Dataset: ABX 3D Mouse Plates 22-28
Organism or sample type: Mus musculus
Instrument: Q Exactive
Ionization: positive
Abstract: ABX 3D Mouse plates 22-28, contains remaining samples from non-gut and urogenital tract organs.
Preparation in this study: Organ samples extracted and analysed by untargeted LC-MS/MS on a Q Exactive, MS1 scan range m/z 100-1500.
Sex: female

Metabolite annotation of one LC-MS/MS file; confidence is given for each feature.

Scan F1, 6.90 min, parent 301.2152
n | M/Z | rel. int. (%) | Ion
1 | 79.0543 | 6.5 | C6H7+
2 | 93.0694 | 10.5 | C7H9+
3 | 105.0697 | 13.1 | C8H9+
4 | 117.0702 | 12.2 | C9H9+
5 | 129.0696 | 20.9 | C10H9+
6 | 131.0852 | 32.2 | C10H11+
7 | 139.0750 | 49.9 | C8H11O2+
8 | 143.0855 | 7.1 | C11H11+
9 | 157.1011 | 19.2 | C12H13+
10 | 171.1167 | 20.9 | C13H15+
11 | 173.1317 | 5.8 | C13H17+
12 | 185.1319 | 8.8 | C14H17+
13 | 195.1165 | 8.2 | 
14 | 199.1114 | 6.9 | C14H15O+
15 | 199.1474 | 6.4 | C15H19+
16 | 201.1630 | 17.3 | C15H21+
17 | 217.1596 | 6.2 | 
18 | 241.1954 | 20.8 | C18H25+ loss of C2H4O2
19 | 255.2104 | 32.3 | C19H27+ loss of CH2O2
20 | 265.1945 | 25.3 | C20H25+ loss of 2 H2O
21 | 283.2049 | 45.2 | C20H27O+ loss of H2O
22 | 301.2152 | 100.0 | C20H29O2+ (precursor)
Result: Composition C20H29O2+; not identified further.

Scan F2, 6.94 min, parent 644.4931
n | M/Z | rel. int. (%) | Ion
1 | 87.0439 | 6.8 | C4H7O2+
2 | 89.0596 | 100.0 | C4H9O2+
3 | 90.0632 | 1.2 | 
4 | 131.0699 | 3.5 | 
5 | 133.0857 | 60.7 | C6H13O3+
6 | 134.0893 | 1.1 | 
7 | 177.1118 | 17.1 | C8H17O4+
8 | 221.1384 | 1.4 | 
9 | 459.2792 | 6.6 | C20H43O11+
Result: Ion C32H70NO11+, likely [M+NH4]+ of C32H66O11; structure open. Class: Organooxygen compounds.
Ranked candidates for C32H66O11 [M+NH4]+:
  CCCCCCCCCCCCOCCOCCOCCOCCOCCOCCOCCOCCOCCOCCO, p=0.37
  CC(C)CC(C)CC(CC(C)C)OCCOCCOCCOCCOCCOCCOCCOCCOCCOCCO, p=0.06
  CCCCCCCCCCC(C)OCCOCCOCCOCCOCCOCCOCCOCCOCCOCCO (in silico), p=0.04
  something else, p=0.53

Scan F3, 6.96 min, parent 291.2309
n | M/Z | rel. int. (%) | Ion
1 | 67.0544 | 21.0 | C5H7+
2 | 69.0700 | 16.5 | C5H9+
3 | 79.0544 | 38.3 | C6H7+
4 | 81.0700 | 40.5 | C6H9+
5 | 93.0698 | 85.6 | C7H9+
6 | 95.0854 | 41.8 | C7H11+
7 | 105.0699 | 14.4 | C8H9+
8 | 107.0853 | 67.5 | C8H11+
9 | 109.1010 | 23.2 | C8H13+
10 | 119.0852 | 15.2 | C9H11+
11 | 121.1010 | 79.2 | C9H13+
12 | 133.1012 | 23.3 | C10H13+
13 | 135.1166 | 90.0 | C10H15+
14 | 145.1006 | 6.6 | C11H13+
15 | 147.1168 | 18.1 | C11H15+
16 | 149.1323 | 61.6 | C11H17+
17 | 159.1163 | 11.1 | C12H15+
18 | 161.1326 | 15.9 | C12H17+
19 | 163.1484 | 27.8 | C12H19+
20 | 175.1475 | 11.1 | C13H19+
21 | 259.2050 | 15.8 | C18H27O+ loss of CH4O
22 | 291.2314 | 100.0 | C19H31O2+ (precursor)
Result: Composition C19H31O2+; not identified further. Class: Fatty Acyls.

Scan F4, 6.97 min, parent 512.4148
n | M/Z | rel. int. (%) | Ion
1 | 87.0439 | 2.8 | 
2 | 89.0596 | 100.0 | C4H9O2+
3 | 90.0630 | 1.5 | 
4 | 107.0703 | 1.4 | 
5 | 131.0703 | 1.2 | 
6 | 133.0857 | 69.5 | C6H13O3+
7 | 134.0893 | 1.7 | 
8 | 177.1120 | 15.4 | C8H17O4+
9 | 221.1379 | 2.2 | 
10 | 239.1490 | 3.2 | 
11 | 283.1750 | 3.4 | 
12 | 327.2008 | 32.0 | C14H31O8+
13 | 328.2049 | 2.2 | 
Result: Ion C26H58NO8+, likely [M+NH4]+ of C26H54O8; structure open. Class: Organooxygen compounds.
Ranked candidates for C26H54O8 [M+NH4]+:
  Dodecylheptaglycol, CCCCCCCCCCCCOCCOCCOCCOCCOCCOCCOCCO, p=0.30
  CCCCCCCCCCC(C)OCCOCCOCCOCCOCCOCCOCCO (in silico), p=0.05
  something else, p=0.65

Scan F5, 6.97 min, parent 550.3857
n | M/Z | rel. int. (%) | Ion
1 | 58.9844 | 1.0 | 
2 | 60.0811 | 2.3 | 
3 | 74.9682 | 1.2 | 
4 | 78.0411 | 1.3 | 
5 | 86.0964 | 19.5 | C5H12N+
6 | 104.1068 | 92.1 | C5H14NO+
7 | 124.9996 | 8.8 | C2H6O4P+
8 | 150.0505 | 1.3 | 
9 | 180.2120 | 1.2 | 
10 | 184.0731 | 100.0 | C5H15NO4P+
11 | 185.0770 | 1.5 | 
12 | 287.7190 | 1.3 | 
13 | 532.3754 | 5.7 | C28H55NO6P+ loss of H2O
14 | 550.3826 | 10.1 | C28H57NO7P+ (precursor)
Result: lysophosphatidylcholine; LPC 20:1; C28H56NO7P; [M+H]+.

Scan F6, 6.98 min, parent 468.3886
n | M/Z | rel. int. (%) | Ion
1 | 57.0702 | 1.6 | 
2 | 89.0597 | 100.0 | 
3 | 107.0701 | 1.7 | 
4 | 133.0857 | 60.0 | 
5 | 134.0891 | 1.6 | 
6 | 177.1120 | 15.8 | 
7 | 195.1227 | 2.7 | 
8 | 239.1488 | 2.6 | 
9 | 283.1745 | 39.5 | C12H27O7+
10 | 284.1785 | 1.9 | 
Result: Ion C24H54NO7+, likely [M+NH4]+ of C24H50O7; structure open. Class: Organooxygen compounds.
Ranked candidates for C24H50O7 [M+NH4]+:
  Hexaethylene glycol monododecyl ether, CCCCCCCCCCCCOCCOCCOCCOCCOCCOCCO, p=0.15
  CCCCCCCCCCC(C)OCCOCCOCCOCCOCCOCCO (in silico), p=0.05
  CCCCCCCC(CCCC)OCCOCCOCCOCCOCCOCCO, p=0.04
  something else, p=0.76

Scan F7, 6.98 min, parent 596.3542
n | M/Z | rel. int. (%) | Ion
1 | 55.0764 | 4.0 | 
2 | 57.0232 | 3.5 | 
3 | 57.0703 | 7.1 | C4H9+
4 | 71.0857 | 17.7 | C5H11+
5 | 81.0699 | 9.4 | C6H9+
6 | 83.0855 | 6.4 | C6H11+
7 | 85.1012 | 10.2 | C6H13+
8 | 87.0440 | 36.5 | C4H7O2+
9 | 95.0856 | 20.7 | C7H11+
10 | 109.1012 | 6.4 | C8H13+
11 | 115.0386 | 29.9 | C5H7O3+
12 | 184.0733 | 22.5 | C5H15NO4P+
13 | 189.0747 | 7.6 | C8H13O5+
14 | 223.2005 | 5.0 | 
15 | 267.2680 | 4.7 | C18H35O+
16 | 341.3039 | 21.3 | C21H41O3+
17 | 437.9902 | 4.9 | 
18 | 455.3358 | 100.0 | C26H47O6+
19 | 456.3388 | 9.9 | 
Result: Composition C28H55NO10P+; not identified further. Class: Glycerophospholipids.

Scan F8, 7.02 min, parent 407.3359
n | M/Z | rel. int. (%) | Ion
1 | 57.0703 | 1.6 | C4H9+
2 | 89.0596 | 100.0 | 
3 | 107.0700 | 2.7 | 
4 | 133.0856 | 57.8 | 
5 | 134.0886 | 1.6 | 
6 | 145.1435 | 1.6 | 
7 | 151.0965 | 3.6 | C6H15O4+
8 | 160.0423 | 1.7 | 
9 | 169.0260 | 3.4 | 
10 | 177.1118 | 7.9 | 
11 | 195.1227 | 6.8 | C8H19O5+
12 | 239.1486 | 30.5 | C10H23O6+
Result: [M+H]+ of Laureth-5 (C22H46O6); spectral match. CCCCCCCCCCCCOCCOCCOCCOCCOCCO Branching and double-bond position are not determined by this spectrum. Belongs to Organic oxygen compounds / Organooxygen compounds.

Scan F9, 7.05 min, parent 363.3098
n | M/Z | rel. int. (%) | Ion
1 | 68.9839 | 4.1 | 
2 | 89.0596 | 100.0 | 
3 | 133.0856 | 42.9 | 
4 | 151.0963 | 5.9 | C6H15O4+
5 | 174.1709 | 4.5 | 
6 | 177.1119 | 8.7 | 
7 | 190.0437 | 4.2 | 
8 | 195.1223 | 55.5 | C8H19O5+
9 | 287.3213 | 4.4 | 
Result: Ion C20H43O5+, likely [M+H]+ of C20H42O5; structure open. Class: Organooxygen compounds.
Ranked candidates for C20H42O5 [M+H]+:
  3,6,9,12-Tetraoxatetracosan-1-ol, CCCCCCCCCCCCOCCOCCOCCOCCO, p=0.30
  2-[2-[2-(2-dodecan-2-yloxyethoxy)ethoxy]ethoxy]ethanol, CCCCCCCCCCC(C)OCCOCCOCCOCCO, p=0.08
  something else, p=0.62

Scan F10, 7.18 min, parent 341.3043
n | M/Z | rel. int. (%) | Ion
1 | 57.0703 | 50.6 | C4H9+
2 | 67.0546 | 22.9 | C5H7+
3 | 71.0857 | 42.0 | C5H11+
4 | 81.0699 | 30.5 | C6H9+
5 | 85.1011 | 22.8 | C6H13+
6 | 93.0698 | 14.5 | C7H9+
7 | 95.0853 | 26.1 | C7H11+
8 | 97.1011 | 15.4 | C7H13+
9 | 105.0696 | 11.2 | C8H9+
10 | 109.1011 | 15.8 | C8H13+
11 | 119.0856 | 14.4 | C9H11+
12 | 121.1011 | 11.9 | C9H13+
13 | 131.0854 | 15.4 | C10H11+
14 | 133.1010 | 12.9 | C10H13+
15 | 145.1010 | 15.6 | C11H13+
16 | 147.1166 | 11.9 | C11H15+
17 | 159.1167 | 18.1 | C12H15+
18 | 161.1323 | 12.0 | C12H17+
19 | 171.1165 | 15.2 | 
20 | 267.2101 | 16.9 | 
21 | 309.2204 | 17.6 | 
22 | 341.3048 | 100.0 | C21H41O3+ (precursor)
Result: Composition C21H41O3+; not identified further. Class: Glycerolipids. May be an in-source fragment.

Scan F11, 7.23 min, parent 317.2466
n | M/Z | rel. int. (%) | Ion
1 | 67.0545 | 19.3 | C5H7+
2 | 81.0699 | 15.3 | C6H9+
3 | 91.0541 | 25.5 | C7H7+
4 | 93.0699 | 14.3 | C7H9+
5 | 95.0853 | 21.9 | C7H11+
6 | 105.0697 | 36.0 | C8H9+
7 | 117.0698 | 13.4 | C9H9+
8 | 119.0854 | 19.8 | C9H11+
9 | 129.0695 | 12.2 | C10H9+
10 | 131.0853 | 29.5 | C10H11+
11 | 133.1008 | 14.5 | C10H13+
12 | 145.1012 | 21.9 | C11H13+
13 | 157.1010 | 12.2 | C12H13+
14 | 159.1168 | 10.8 | C12H15+
15 | 175.1479 | 11.9 | C13H19+
16 | 183.1164 | 24.1 | 
17 | 201.1271 | 16.2 | C14H17O+
18 | 201.1633 | 17.1 | C15H21+
19 | 243.2100 | 11.1 | C18H27+ loss of C3H6O2
20 | 267.2097 | 22.8 | C20H27+ loss of CH6O2
21 | 285.2207 | 29.0 | C20H29O+ loss of CH4O
22 | 317.2466 | 100.0 | C21H33O2+ (precursor)
Result: Composition C21H33O2+; not identified further.

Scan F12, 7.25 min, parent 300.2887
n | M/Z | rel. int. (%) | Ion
1 | 57.0703 | 5.3 | C4H9+
2 | 62.0604 | 100.0 | C2H8NO+
3 | 71.0858 | 6.0 | C5H11+
4 | 81.0700 | 3.0 | C6H9+
5 | 83.0856 | 2.0 | C6H11+
6 | 85.1013 | 3.7 | C6H13+
7 | 95.0854 | 3.6 | C7H11+
8 | 109.1008 | 2.1 | C8H13+
9 | 282.2792 | 3.3 | C18H36NO+ loss of H2O
10 | 283.2627 | 11.4 | C18H35O2+ loss of NH3
11 | 300.2891 | 12.2 | C18H38NO2+ (precursor)
Result: Level 2: Palmitoylethanolamide | C18H37NO2 | [M+H]+ | CCCCCCCCCCCCCCCC(=O)NCCO Lipid shorthand: NAE 16:0. Chain, branch and double-bond positions are not determined. Class: Carboximidic acids and derivatives.

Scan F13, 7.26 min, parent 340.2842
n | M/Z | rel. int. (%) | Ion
1 | 57.0703 | 61.9 | C4H9+
2 | 60.0448 | 19.5 | C2H6NO+
3 | 69.0702 | 44.0 | C5H9+
4 | 71.0857 | 61.6 | C5H11+
5 | 81.0699 | 15.5 | C6H9+
6 | 83.0857 | 42.2 | C6H11+
7 | 85.1013 | 22.9 | C6H13+
8 | 93.0695 | 11.1 | C7H9+
9 | 95.0855 | 54.1 | C7H11+
10 | 97.1011 | 17.1 | C7H13+
11 | 109.1012 | 13.8 | C8H13+
12 | 142.1589 | 10.8 | C9H20N+
13 | 235.2168 | 10.1 | 
14 | 248.1124 | 10.3 | 
15 | 268.0820 | 10.9 | 
16 | 280.2609 | 20.5 | 
17 | 298.2729 | 71.7 | C18H36NO2+ loss of C2H2O
18 | 309.2215 | 10.5 | 
19 | 340.2841 | 100.0 | C20H38NO3+ (precursor)
Result: Composition C20H38NO3+; not identified further.

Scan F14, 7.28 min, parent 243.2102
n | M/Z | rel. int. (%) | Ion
1 | 123.1169 | 6.0 | C9H15+
2 | 131.0853 | 18.9 | C10H11+
3 | 145.1011 | 12.9 | C11H13+ loss of C7H14
4 | 159.1165 | 22.2 | C12H15+ loss of C6H12
5 | 161.1315 | 10.5 | C12H17+ loss of C6H10
6 | 173.1322 | 11.0 | C13H17+ loss of C5H10
7 | 189.9524 | 5.7 | 
8 | 220.9054 | 6.7 | 
9 | 225.8784 | 5.8 | 
10 | 229.8315 | 6.7 | 
11 | 243.2101 | 100.0 | C18H27+ (precursor)
Result: Composition C18H27+; not identified further.
Ranked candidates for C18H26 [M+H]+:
  octadeca-8,10-dien-6,12-diyne, CCCCCC#CC=CC=CC#CCCCCC, p=0.10
  something else, p=0.90

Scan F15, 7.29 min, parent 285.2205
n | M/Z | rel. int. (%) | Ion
1 | 117.0694 | 9.0 | C9H9+
2 | 129.0698 | 30.9 | C10H9+
3 | 131.0854 | 17.9 | C10H11+
4 | 141.0697 | 12.5 | C11H9+
5 | 143.0852 | 6.6 | C11H11+
6 | 145.1013 | 13.5 | C11H13+
7 | 155.0849 | 7.5 | C12H11+
8 | 157.1009 | 11.3 | C12H13+
9 | 159.0797 | 2.9 | C11H11O+
10 | 159.1165 | 2.8 | C12H15+
11 | 169.1008 | 9.6 | C13H13+
12 | 171.1165 | 6.9 | C13H15+
13 | 173.0960 | 2.7 | C12H13O+
14 | 173.1323 | 2.9 | C13H17+
15 | 183.1165 | 18.2 | C14H15+
16 | 197.1319 | 8.0 | C15H17+ loss of C5H12O
17 | 201.1275 | 11.0 | C14H17O+ loss of C6H12
18 | 211.1478 | 5.4 | C16H19+ loss of C4H10O
19 | 225.1636 | 2.6 | C17H21+ loss of C3H8O
20 | 241.1942 | 5.7 | C18H25+ loss of C2H4O
21 | 267.2106 | 26.6 | C20H27+ loss of H2O
22 | 285.2204 | 100.0 | C20H29O+ (precursor)
Result: Composition C20H29O+; not identified further.

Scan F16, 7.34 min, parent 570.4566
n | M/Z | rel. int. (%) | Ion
1 | 57.0703 | 1.3 | 
2 | 87.0440 | 3.7 | 
3 | 89.0597 | 100.0 | C4H9O2+
4 | 90.0629 | 2.1 | 
5 | 107.0699 | 1.4 | 
6 | 131.0700 | 1.7 | 
7 | 133.0857 | 61.9 | C6H13O3+
8 | 134.0889 | 1.9 | 
9 | 177.1119 | 17.1 | C8H17O4+
10 | 221.1385 | 2.2 | 
11 | 283.1743 | 2.3 | 
12 | 327.1995 | 2.0 | 
13 | 371.2272 | 16.5 | C16H35O9+
14 | 372.2306 | 1.1 | 
Result: Ion C29H64NO9+, likely [M+NH4]+ of C29H60O9; structure open. Class: Organooxygen compounds.
Ranked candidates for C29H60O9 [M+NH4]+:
  CCCCCCCCCCCC(C)OCCOCCOCCOCCOCCOCCOCCOCCO, p=0.26
  CCCCCCCCCCCCCOCCOCCOCCOCCOCCOCCOCCOCCO, p=0.14
  CCCCCCCCCCC(CC)OCCOCCOCCOCCOCCOCCOCCOCCO (in silico), p=0.04
  CCCCCCC(CCCCCC)OCCOCCOCCOCCOCCOCCOCCOCCO (in silico), p=0.03
  something else, p=0.53

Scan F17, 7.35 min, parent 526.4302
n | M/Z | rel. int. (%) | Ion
1 | 57.0702 | 1.7 | 
2 | 87.0440 | 2.0 | 
3 | 88.0392 | 1.6 | 
4 | 89.0596 | 100.0 | 
5 | 90.0629 | 2.2 | 
6 | 107.0701 | 1.8 | 
7 | 131.0701 | 1.2 | 
8 | 133.0857 | 66.7 | 
9 | 134.0890 | 1.6 | 
10 | 177.1119 | 16.5 | 
11 | 178.1155 | 1.0 | 
12 | 221.1378 | 2.9 | 
13 | 239.1488 | 3.1 | 
14 | 283.1744 | 2.6 | 
15 | 327.2006 | 26.8 | C14H31O8+
16 | 328.2042 | 2.2 | 
17 | 341.3043 | 2.7 | 
Result: Ion C27H60NO8+, likely [M+NH4]+ of C27H56O8; structure open. Class: Organooxygen compounds.
Ranked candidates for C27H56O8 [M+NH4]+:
  CCCCCCCCCCCCCOCCOCCOCCOCCOCCOCCOCCO, p=0.19
  CCCCCCCCCCCC(C)OCCOCCOCCOCCOCCOCCOCCO (in silico), p=0.10
  something else, p=0.71

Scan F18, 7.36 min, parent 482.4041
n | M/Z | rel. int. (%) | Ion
1 | 57.0702 | 2.0 | 
2 | 67.9233 | 1.0 | 
3 | 89.0596 | 100.0 | 
4 | 90.0626 | 1.6 | 
5 | 107.0705 | 1.2 | 
6 | 126.9919 | 1.2 | 
7 | 133.0857 | 60.9 | 
8 | 135.0184 | 1.1 | 
9 | 177.1118 | 14.6 | 
10 | 195.1217 | 2.2 | 
11 | 239.1479 | 2.3 | 
12 | 283.1744 | 43.4 | C12H27O7+
13 | 284.1781 | 2.4 | 
Result: Ion C25H56NO7+, likely [M+NH4]+ of C25H52O7; structure open. Class: Organooxygen compounds.
Ranked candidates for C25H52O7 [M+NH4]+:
  CCCCCCCCCCCCCOCCOCCOCCOCCOCCOCCO, p=0.28
  CCCCCCCCCCCC(C)OCCOCCOCCOCCOCCOCCO (in silico), p=0.06
  something else, p=0.66

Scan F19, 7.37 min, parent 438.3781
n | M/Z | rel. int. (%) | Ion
1 | 50.9405 | 1.6 | 
2 | 53.9236 | 1.7 | 
3 | 57.0701 | 2.4 | 
4 | 71.0493 | 3.7 | 
5 | 71.0856 | 2.9 | 
6 | 83.0854 | 2.2 | 
7 | 85.1012 | 4.3 | C6H13+
8 | 89.0596 | 100.0 | 
9 | 99.0441 | 4.3 | C5H7O2+
10 | 133.0856 | 58.4 | 
11 | 151.0966 | 3.6 | 
12 | 177.1120 | 9.8 | 
13 | 195.1227 | 2.9 | 
14 | 239.1489 | 42.3 | C10H23O6+
15 | 410.1071 | 2.4 | 
Result: Ion C23H52NO6+, likely [M+NH4]+ of C23H48O6; structure open. Class: Organooxygen compounds.
Ranked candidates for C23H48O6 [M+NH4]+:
  2-[2-[2-[2-(2-tridecoxyethoxy)ethoxy]ethoxy]ethoxy]ethanol, CCCCCCCCCCCCCOCCOCCOCCOCCOCCO, p=0.22
  CCCCCCCCCCCC(C)OCCOCCOCCOCCOCCO (in silico), p=0.05
  something else, p=0.73

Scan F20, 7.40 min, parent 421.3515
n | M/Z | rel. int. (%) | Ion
1 | 57.0703 | 1.5 | 
2 | 85.1010 | 1.0 | 
3 | 89.0597 | 100.0 | 
4 | 90.0629 | 1.6 | 
5 | 107.0705 | 1.7 | 
6 | 133.0857 | 55.6 | 
7 | 134.0891 | 1.4 | 
8 | 151.0957 | 2.1 | 
9 | 155.0104 | 4.3 | 
10 | 177.1121 | 7.4 | 
11 | 183.0410 | 2.2 | 
12 | 195.1217 | 2.3 | 
13 | 239.1488 | 23.0 | C10H23O6+
14 | 389.8852 | 1.1 | 
Result: Ion C23H49O6+, likely [M+H]+ of C23H48O6; structure open. Class: Organooxygen compounds.
Ranked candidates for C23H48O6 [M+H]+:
  2-[2-[2-[2-(2-tridecoxyethoxy)ethoxy]ethoxy]ethoxy]ethanol, CCCCCCCCCCCCCOCCOCCOCCOCCOCCO, p=0.16
  CCCCCCCCCCCC(C)OCCOCCOCCOCCOCCO (in silico), p=0.08
  something else, p=0.76

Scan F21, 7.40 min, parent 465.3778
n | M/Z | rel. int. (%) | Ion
1 | 87.0438 | 2.9 | 
2 | 89.0596 | 100.0 | 
3 | 95.8982 | 2.5 | 
4 | 98.9794 | 2.4 | 
5 | 133.0857 | 61.1 | 
6 | 177.1118 | 16.2 | 
7 | 195.1227 | 3.7 | 
8 | 239.1485 | 11.2 | C10H23O6+
9 | 258.9353 | 2.6 | 
10 | 283.1743 | 16.9 | C12H27O7+
11 | 436.7336 | 2.7 | 
Result: Ion C25H53O7+, likely [M+H]+ of C25H52O7; structure open. Class: Organooxygen compounds.
Ranked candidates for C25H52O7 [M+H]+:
  CCCCCCCCCCCCCOCCOCCOCCOCCOCCOCCO, p=0.18
  CCCCCCCCCCCC(C)OCCOCCOCCOCCOCCOCCO (in silico), p=0.09
  something else, p=0.73

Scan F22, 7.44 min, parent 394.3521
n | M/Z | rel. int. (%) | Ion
1 | 57.0704 | 1.2 | 
2 | 71.0856 | 1.1 | 
3 | 89.0596 | 88.1 | 
4 | 90.0627 | 1.4 | 
5 | 107.0701 | 8.3 | C4H11O3+
6 | 133.0857 | 49.9 | 
7 | 134.0891 | 1.6 | 
8 | 151.0962 | 10.3 | C6H15O4+
9 | 177.1115 | 8.8 | 
10 | 195.1224 | 100.0 | C8H19O5+
11 | 196.1257 | 4.0 | 
12 | 366.9491 | 1.2 | 
13 | 388.4355 | 1.1 | 
Result: Ion C21H48NO5+, likely [M+NH4]+ of C21H44O5; structure open. Class: Organooxygen compounds.
Ranked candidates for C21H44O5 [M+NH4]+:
  2-[2-[2-(2-tridecoxyethoxy)ethoxy]ethoxy]ethanol, CCCCCCCCCCCCCOCCOCCOCCOCCO, p=0.13
  2-[2-[2-(2-tridecan-7-yloxyethoxy)ethoxy]ethoxy]ethanol, CCCCCCC(CCCCCC)OCCOCCOCCOCCO, p=0.06
  CCCCCCCCCCCC(C)OCCOCCOCCOCCO (in silico), p=0.04
  something else, p=0.77

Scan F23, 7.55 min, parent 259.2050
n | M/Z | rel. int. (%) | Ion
1 | 58.0654 | 4.6 | 
2 | 100.0341 | 4.8 | 
3 | 119.0852 | 11.1 | C9H11+
4 | 122.8417 | 5.5 | 
5 | 123.1163 | 6.5 | C9H15+
6 | 133.1010 | 7.9 | C10H13+
7 | 145.1014 | 5.5 | C11H13+
8 | 147.1174 | 5.9 | C11H15+
9 | 157.1018 | 5.3 | C12H13+
10 | 159.1167 | 8.5 | C12H15+
11 | 161.1322 | 6.0 | C12H17+ loss of C6H10O
12 | 171.1159 | 6.7 | C13H15+ loss of C5H12O
13 | 175.1475 | 34.6 | C13H19+ loss of C5H8O
14 | 185.1324 | 5.7 | C14H17+ loss of C4H10O
15 | 195.2068 | 4.6 | 
16 | 201.1630 | 17.2 | C15H21+ loss of C3H6O
17 | 203.1431 | 6.8 | C14H19O+ loss of C4H8
18 | 233.0680 | 4.6 | 
19 | 241.1943 | 9.7 | C18H25+ loss of H2O
20 | 259.2052 | 100.0 | C18H27O+ (precursor)
Result: Composition C18H27O+; not identified further.

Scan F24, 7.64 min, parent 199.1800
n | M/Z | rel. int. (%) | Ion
1 | 63.0014 | 3.5 | 
2 | 74.0966 | 100.0 | C4H12N+
3 | 83.0857 | 5.8 | C6H11+
4 | 91.0542 | 14.7 | C7H7+
5 | 92.0576 | 4.7 | 
6 | 100.0755 | 29.2 | C5H10NO+ loss of C6H13N
7 | 117.9592 | 35.4 | 
8 | 135.9700 | 4.1 | 
9 | 158.1533 | 6.8 | C9H20NO+ loss of C2H3N
10 | 169.1893 | 4.7 | 
11 | 199.1802 | 28.4 | C11H23N2O+ (precursor)
Result: Ion C11H23N2O+, likely [M+H]+ of C11H22N2O; structure open. Class: Organic carbonic acids and derivatives.
Ranked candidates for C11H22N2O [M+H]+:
  3-cyclohexyl-1,1-diethylurea, CCN(CC)C(=O)NC1CCCCC1, p=0.38
  something else, p=0.62

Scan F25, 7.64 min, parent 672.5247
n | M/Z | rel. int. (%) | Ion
1 | 73.0652 | 1.5 | 
2 | 85.9737 | 1.3 | 
3 | 87.0441 | 7.3 | C4H7O2+
4 | 89.0597 | 100.0 | C4H9O2+
5 | 107.0699 | 1.6 | 
6 | 131.0696 | 2.3 | 
7 | 133.0857 | 59.5 | C6H13O3+
8 | 177.1116 | 13.1 | C8H17O4+
9 | 266.7302 | 1.4 | 
10 | 403.8139 | 1.3 | 
11 | 459.2778 | 2.9 | 
Result: Ion C34H74NO11+, likely [M+NH4]+ of C34H70O11; structure open. Class: Organooxygen compounds.
Ranked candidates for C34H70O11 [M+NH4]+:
  CCCCCCCCCCCCCCOCCOCCOCCOCCOCCOCCOCCOCCOCCOCCO, p=0.28
  CCCCCCCCCCCCC(C)OCCOCCOCCOCCOCCOCCOCCOCCOCCOCCO (in silico), p=0.05
  something else, p=0.67
